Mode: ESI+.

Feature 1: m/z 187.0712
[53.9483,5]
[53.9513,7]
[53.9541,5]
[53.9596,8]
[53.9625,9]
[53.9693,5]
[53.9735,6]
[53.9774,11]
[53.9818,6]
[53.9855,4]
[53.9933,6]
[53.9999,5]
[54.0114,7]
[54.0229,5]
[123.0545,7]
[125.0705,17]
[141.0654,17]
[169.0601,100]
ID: Assigned ions: 169.0601 C7H9N2O3+, 141.0654 C6H9N2O2+, 125.0705 C6H9N2O+, 123.0545 C6H7N2O+. Ion C7H11N2O4+, likely [M+H]+ of C7H10N2O4; structure open. (p = 0.95). Elutes at 1.0 min.

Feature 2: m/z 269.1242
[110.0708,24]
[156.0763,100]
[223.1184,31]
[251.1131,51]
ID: Main product ions: 251.1131 C11H15N4O3+, 223.1184 C10H15N4O2+, 156.0763 C6H10N3O2+, 110.0708 C5H8N3+. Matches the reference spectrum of N-Acetyl-L-carnosine. Formula C11H16N4O4, ion [M+H]+, structure CC(=O)NCCC(=O)NC(Cc1cnc[nH]1)C(=O)O. Regioisomers cannot be ruled out by MS2. Compound class: Peptidomimetics. Elutes at 1.0 min.

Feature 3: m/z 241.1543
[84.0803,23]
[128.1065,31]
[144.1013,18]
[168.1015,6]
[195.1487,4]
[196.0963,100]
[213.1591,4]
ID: Main product ions: 196.0963 C10H14NO3+, 128.1065 C7H14NO+, 84.0803 C5H10N+. Composition C12H21N2O3+; not identified further. (p = 0.95). Elutes at 1.3 min.

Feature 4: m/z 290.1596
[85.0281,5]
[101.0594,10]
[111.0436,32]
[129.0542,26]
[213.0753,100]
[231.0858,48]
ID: Fragment formulas: 231.0858 C10H15O6+, 213.0753 C10H13O5+, 111.0436 C6H7O2+. Composition C13H24NO6+; not identified further. Class: Fatty Acyls. (p = 1.00). Elutes at 2.1 min.

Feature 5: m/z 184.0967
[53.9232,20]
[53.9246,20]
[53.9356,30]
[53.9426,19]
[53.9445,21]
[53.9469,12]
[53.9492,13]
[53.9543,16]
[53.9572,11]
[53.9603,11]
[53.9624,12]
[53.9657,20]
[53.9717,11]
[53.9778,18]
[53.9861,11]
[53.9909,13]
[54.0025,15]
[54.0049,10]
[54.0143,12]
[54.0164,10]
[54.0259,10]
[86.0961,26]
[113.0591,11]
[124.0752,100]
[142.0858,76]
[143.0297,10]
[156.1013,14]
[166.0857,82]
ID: Composition C9H14NO3+; not identified further. This ion alone may not settle the call. (p = 0.98). Elutes at 2.7 min.

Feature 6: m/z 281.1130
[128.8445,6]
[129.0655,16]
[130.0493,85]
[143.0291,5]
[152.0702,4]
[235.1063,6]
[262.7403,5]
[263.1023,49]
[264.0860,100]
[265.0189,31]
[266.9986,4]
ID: Assigned ions: 264.0860 C13H14NO5+, 263.1023 C13H15N2O4+, 235.1063 C12H15N2O3+, 152.0702 C8H10NO2+, 130.0493 C5H8NO3+, 129.0655 C5H9N2O2+. Ion C13H17N2O5+, likely [M+H]+ of C13H16N2O5; structure open. Class: Carboxylic acids and derivatives. (p = 0.98). Elutes at 3.6 min.

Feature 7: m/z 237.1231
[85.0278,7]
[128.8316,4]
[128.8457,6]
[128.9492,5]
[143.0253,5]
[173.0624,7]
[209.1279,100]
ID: Assigned ions: 209.1279 C11H17N2O2+, 85.0278 C4H5O2+. Composition C12H17N2O3+; not identified further. (p = 0.92). Elutes at 4.1 min.

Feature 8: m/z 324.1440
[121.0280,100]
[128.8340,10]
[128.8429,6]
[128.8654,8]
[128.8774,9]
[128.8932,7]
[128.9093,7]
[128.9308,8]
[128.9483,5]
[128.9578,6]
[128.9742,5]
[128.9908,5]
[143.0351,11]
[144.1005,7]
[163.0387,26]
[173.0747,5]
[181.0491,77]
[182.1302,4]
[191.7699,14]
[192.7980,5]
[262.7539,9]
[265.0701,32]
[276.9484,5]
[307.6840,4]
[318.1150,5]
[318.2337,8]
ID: Fragments: 265.0701 C13H13O6+, 181.0491 C9H9O4+, 163.0387 C9H7O3+, 121.0280 C7H5O2+. Composition C16H22NO6+; not identified further. (p = 0.97). Elutes at 4.3 min.

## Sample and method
Sample origin: Homo sapiens
Mass spectrometer: LTQ Orbitrap
Time: 360 min
Treatment: blueberry (Vaccinium corymbosum) supplement
Material: urine
Method: positive ionization, DDA, LTQ Orbitrap
Study: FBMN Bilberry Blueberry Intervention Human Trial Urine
Tags: Metabolomics, Clinical trial, Human Urine, High Resolution LC-MS
